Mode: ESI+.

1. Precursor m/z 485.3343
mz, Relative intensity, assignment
100.112, 211, C6H14N+
111.044, 78, C6H7O2+
114.091, 892, C6H12NO+
128.070, 147, C6H10NO2+
182.154, 237, C11H20NO+
209.165, 176, C12H21N2O+
210.149, 999, C12H20NO2+
227.176, 166, C12H23N2O2+
228.159, 110, C12H22NO3+
242.139, 65, C12H20NO4+
244.202, 207, C12H26N3O2+
336.227, 96, C18H30N3O3+
337.212, 366, C18H29N2O4+
341.244, 78, C18H33N2O4+
354.239, 196, C18H32N3O4+
355.224, 104, C18H31N2O5+
358.271, 141, C18H36N3O4+
467.325, 156, C24H43N4O5+
468.307, 214, C24H42N3O6+
485.333, 667, C24H45N4O6+ precursor
Interpretation: Likely formula C24H44N4O6 ([M+H]+, ion C24H45N4O6+). tR 271 s.

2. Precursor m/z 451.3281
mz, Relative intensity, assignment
98.096, 274, C6H12N+
100.112, 116, C6H14N+
111.044, 57, C6H7O2+
128.070, 133, C6H10NO2+
140.071, 49, C7H10NO2+
166.159, 42, C11H20N+
182.154, 199, C11H20NO+
207.149, 55, C12H19N2O+
208.133, 54, C12H18NO2+
209.165, 110, C12H21N2O+
210.149, 999, C12H20NO2+
227.175, 182, C12H23N2O2+
228.159, 64, C12H22NO3+
336.228, 110, C18H30N3O3+
337.212, 468, C18H29N2O4+
354.239, 864, C18H32N3O4+
433.317, 66, C24H41N4O3+
451.328, 275, C24H43N4O4+ precursor
Interpretation: Likely formula C24H42N4O4 ([M+H]+, ion C24H43N4O4+). Class: Lactams. tR 285 s.
Chance of each structure for C24H42N4O4 [M+H]+: O=C1CCCCC(=O)NCCCCCCNC(=O)CCCCC(=O)NCCCCC=CN1 (in silico) 15%; not listed 85%

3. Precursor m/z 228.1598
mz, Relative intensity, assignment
83.086, 264, C6H11+
100.076, 88, C5H10NO+
100.112, 393, C6H14N+
101.096, 74, C6H13O+
101.116, 69, 
111.044, 171, C6H7O2+
112.076, 53, C6H10NO+
118.123, 46, C6H16NO+
126.092, 41, C7H12NO+
128.071, 209, C6H10NO2+
140.070, 90, C7H10NO2+
170.118, 62, C9H16NO2+
182.154, 535, C11H20NO+
200.164, 407, C11H22NO2+
210.149, 938, C12H20NO2+
228.159, 999, C12H22NO3+ precursor
Interpretation: Ion formula C12H22NO3+; adduct and structure open. tR 295 s.

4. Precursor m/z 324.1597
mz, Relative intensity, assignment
107.049, 50, C7H7O+
131.049, 166, C9H7O+
178.077, 182, C14H10+•
179.085, 76, C14H11+
193.101, 322, C15H13+
203.085, 96, C16H11+
221.096, 999, C16H13O+
237.091, 923, C16H13O2+
265.086, 117, C17H13O3+
324.159, 975, C20H22NO3+ precursor
Interpretation: Ion formula C20H22NO3+; adduct and structure open. tR 299 s.

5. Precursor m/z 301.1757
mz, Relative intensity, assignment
96.081, 376, C6H10N+
114.091, 999, C6H12NO+
128.070, 42, C6H10NO2+
129.091, 233, C7H13O2+
146.117, 52, C7H16NO2+
178.123, 114, C11H16NO+
180.138, 63, C11H18NO+
206.118, 352, C12H16NO2+
224.128, 488, C12H18NO3+
228.159, 215, C12H22NO3+
256.154, 385, C13H22NO4+
301.176, 55, C14H25N2O5+ precursor
Interpretation: Ion formula C14H25N2O5+; adduct and structure open. Class: Fatty Acyls. tR 301 s.

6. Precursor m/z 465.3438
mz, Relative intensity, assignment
100.112, 141, C6H14N+
112.112, 603, C7H14N+
182.154, 107, C11H20NO+
209.165, 89, C12H21N2O+
210.149, 230, C12H20NO2+
238.192, 117, C13H24N3O+
338.280, 101, C19H36N3O2+
447.332, 139, C25H43N4O3+
465.343, 999, C25H45N4O4+ precursor
Interpretation: Ion formula C25H45N4O4+; adduct and structure open. tR 328 s.

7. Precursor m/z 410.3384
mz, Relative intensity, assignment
100.112, 296, C6H14N+
149.133, 134, C11H17+
184.170, 31, C11H22NO+
209.165, 115, C12H21N2O+
227.175, 47, C12H23N2O2+
266.211, 57, C16H28NO2+
294.206, 89, C17H28NO3+
392.325, 32, C23H42N3O2+
410.337, 999, C23H44N3O3+ precursor
Interpretation: Tentative composition C23H44N3O3+. tR 340 s.

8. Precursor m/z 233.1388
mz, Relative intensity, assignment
95.086, 59, C7H11+
105.070, 93, C8H9+
119.086, 60, C9H11+
123.080, 408, C8H11O+
133.065, 58, C9H9O+
137.096, 58, C9H13O+
151.075, 999, C9H11O2+
183.101, 173, C10H15O3+
Interpretation: Likely formula C11H20O5 ([M+H]+, ion C11H21O5+). tR 345 s.

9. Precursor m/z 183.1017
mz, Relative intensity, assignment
79.054, 49, C6H7+
95.086, 182, C7H11+
105.070, 229, C8H9+
113.964, 165, 
123.080, 999, C8H11O+
131.974, 75, 
133.065, 47, C9H9O+
141.959, 53, 
151.075, 605, C9H11O2+
159.969, 56, 
Interpretation: Ion formula C10H15O3+; adduct and structure open. May be an in-source fragment. tR 347 s.

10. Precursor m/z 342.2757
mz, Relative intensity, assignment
83.086, 220, C6H11+
88.112, 87, C5H14N+
128.107, 627, C7H14NO+
145.133, 132, C7H17N2O+
170.154, 507, C10H20NO+
198.149, 999, C11H20NO2+
227.175, 90, C12H23N2O2+
255.170, 515, C13H23N2O3+
314.280, 103, C17H36N3O2+
324.264, 79, C18H34N3O2+
342.273, 625, C18H36N3O3+ precursor
Interpretation: Likely formula C18H35N3O3 ([M+H]+, ion C18H36N3O3+). tR 358 s.

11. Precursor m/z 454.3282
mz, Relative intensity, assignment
83.086, 24, C6H11+
100.112, 196, C6H14N+
111.044, 45, C6H7O2+
128.071, 46, C6H10NO2+
182.154, 128, C11H20NO+
209.165, 151, C12H21N2O+
210.149, 463, C12H20NO2+
227.176, 24, C12H23N2O2+
228.160, 81, C12H22NO3+
327.263, 63, C18H35N2O3+
336.227, 77, C18H30N3O3+
337.211, 61, C18H29N2O4+
436.317, 312, C24H42N3O4+
454.328, 999, C24H44N3O5+ precursor
Interpretation: Likely formula C24H43N3O5 ([M+H]+, ion C24H44N3O5+). tR 360 s.

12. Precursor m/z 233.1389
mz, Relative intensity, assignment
95.086, 76, C7H11+
105.070, 77, C8H9+
123.080, 459, C8H11O+
133.065, 61, C9H9O+
151.075, 999, C9H11O2+
183.102, 115, C10H15O3+
Interpretation: Likely formula C11H20O5 ([M+H]+, ion C11H21O5+). tR 367 s.

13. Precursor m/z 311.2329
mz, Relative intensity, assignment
80.948, 51, 
93.070, 55, C7H9+
97.065, 44, C6H9O+
107.086, 71, C8H11+
128.071, 76, C6H10NO2+
149.133, 601, C11H17+
167.143, 187, C11H19O+
184.170, 263, C11H22NO+
266.212, 376, C16H28NO2+
294.206, 999, C17H28NO3+
311.232, 211, C17H31N2O3+ precursor
Interpretation: Tentative composition C17H31N2O3+. tR 370 s.

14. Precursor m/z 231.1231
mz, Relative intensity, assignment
93.070, 189, C7H9+
111.080, 145, C7H11O+
121.065, 93, C8H9O+
139.075, 999, C8H11O2+
167.070, 646, C9H11O3+
171.102, 53, C9H15O3+
199.096, 48, C10H15O4+
Interpretation: Likely formula C11H18O5 ([M+H]+, ion C11H19O5+). tR 374 s.
Chance of each structure for C11H18O5 [M+H]+: dimethyl 4-oxononanedioate, COC(=O)CCCCC(=O)CCC(=O)OC 18%; not listed 82%

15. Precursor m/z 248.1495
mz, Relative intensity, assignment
93.070, 121, C7H9+
111.080, 81, C7H11O+
121.065, 59, C8H9O+
139.075, 863, C8H11O2+
167.070, 999, C9H11O3+
171.102, 66, C9H15O3+
185.081, 64, C9H13O4+
199.096, 360, C10H15O4+
Interpretation: Likely formula C11H18O5 ([M+NH4]+, ion C11H22NO5+). Class: Keto acids and derivatives. tR 375 s.

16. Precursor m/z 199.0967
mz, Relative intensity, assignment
83.086, 49, C6H11+
93.070, 197, C7H9+
111.080, 220, C7H11O+
121.065, 73, C8H9O+
139.075, 999, C8H11O2+
167.070, 389, C9H11O3+
Interpretation: Ion formula C10H15O4+; adduct and structure open. Possibly an in-source product of scan 15. tR 375 s.

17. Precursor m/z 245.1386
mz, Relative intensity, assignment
79.054, 125, C6H7+
81.070, 49, C6H9+
91.054, 41, C7H7+
93.070, 126, C7H9+
97.101, 140, C7H13+
105.070, 67, C8H9+
107.086, 467, C8H11+
117.070, 58, C9H9+
121.101, 212, C9H13+
125.096, 286, C8H13O+
131.086, 154, C10H11+
135.081, 131, C9H11O+
149.096, 461, C10H13O+
153.091, 97, C9H13O2+
167.107, 212, C10H15O2+
171.102, 40, C9H15O3+
177.091, 169, C11H13O2+
195.102, 78, C11H15O3+
213.112, 458, C11H17O4+
231.123, 999, C11H19O5+
Interpretation: Likely formula C12H20O5 ([M+H]+, ion C12H21O5+). tR 378 s.
Chance of each structure for C12H20O5 [M+H]+: COC(=O)CCCCCCC1OC(=O)CC1O (in silico) 8%; 11-methoxy-4,11-dioxoundecanoic acid, COC(=O)CCCCCCC(=O)CCC(=O)O 5%; COC(=O)CCCCCCCC(=O)CC(=O)O (in silico) 4%; not listed 83%

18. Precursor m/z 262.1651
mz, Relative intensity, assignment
90.977, 71, 
97.101, 55, C7H13+
107.086, 183, C8H11+
121.101, 86, C9H13+
125.096, 132, C8H13O+
131.085, 52, C10H11+
135.081, 60, C9H11O+
149.096, 208, C10H13O+
153.091, 50, C9H13O2+
167.107, 137, C10H15O2+
177.091, 80, C11H13O2+
195.101, 69, C11H15O3+
213.112, 311, C11H17O4+
231.123, 999, C11H19O5+
245.138, 142, C12H21O5+
Interpretation: Likely formula C12H20O5 ([M+NH4]+, ion C12H24NO5+). tR 378 s.
Chance of each structure for C12H20O5 [M+NH4]+: COC(=O)CCCCCCCC(=O)C(=O)OC (in silico) 10%; not listed 90%

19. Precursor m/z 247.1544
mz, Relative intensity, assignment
81.070, 58, C6H9+
91.054, 173, C7H7+
93.070, 64, C7H9+
105.070, 67, C8H9+
107.085, 113, C8H11+
109.101, 173, C8H13+
119.086, 152, C9H11+
133.101, 999, C10H13+
135.117, 78, C10H15+
137.096, 107, C9H13O+
143.085, 77, C11H11+
151.112, 548, C10H15O+
153.127, 93, C10H17O+
161.096, 362, C11H13O+
165.091, 91, C10H13O2+
169.123, 41, C10H17O2+
179.107, 500, C11H15O2+
183.138, 67, C11H19O2+
197.117, 173, C11H17O3+
211.133, 75, C12H19O3+
215.128, 389, C11H19O4+
229.144, 52, C12H21O4+
Interpretation: Likely formula C12H22O5 ([M+H]+, ion C12H23O5+). tR 399 s.
Chance of each structure for C12H22O5 [M+H]+: COC(=O)CC(O)CCCCCCCC(=O)O (in silico) 6%; 3-hydroxydodecanedioic acid, O=C(O)CCCCCCCCC(O)CC(=O)O 5%; not listed 89%

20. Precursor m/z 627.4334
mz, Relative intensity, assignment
100.112, 198, C6H14N+
111.044, 70, C6H7O2+
128.070, 110, C6H10NO2+
182.154, 281, C11H20NO+
209.165, 111, C12H21N2O+
210.149, 999, C12H20NO2+
227.176, 70, C12H23N2O2+
228.159, 90, C12H22NO3+
242.175, 137, C13H24NO3+
259.201, 121, C13H27N2O3+
336.228, 57, C18H30N3O3+
337.212, 151, C18H29N2O4+
369.237, 176, C19H33N2O5+
467.357, 48, 
468.343, 57, C25H46N3O5+
595.402, 96, 
627.432, 361, C32H59N4O8+ precursor
Interpretation: Likely formula C32H58N4O8 ([M+H]+, ion C32H59N4O8+). tR 400 s.

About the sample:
Instrument: Q Exactive
Run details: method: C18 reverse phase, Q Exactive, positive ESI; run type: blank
Study: Lab ETNP 2017 and 2018
MassIVE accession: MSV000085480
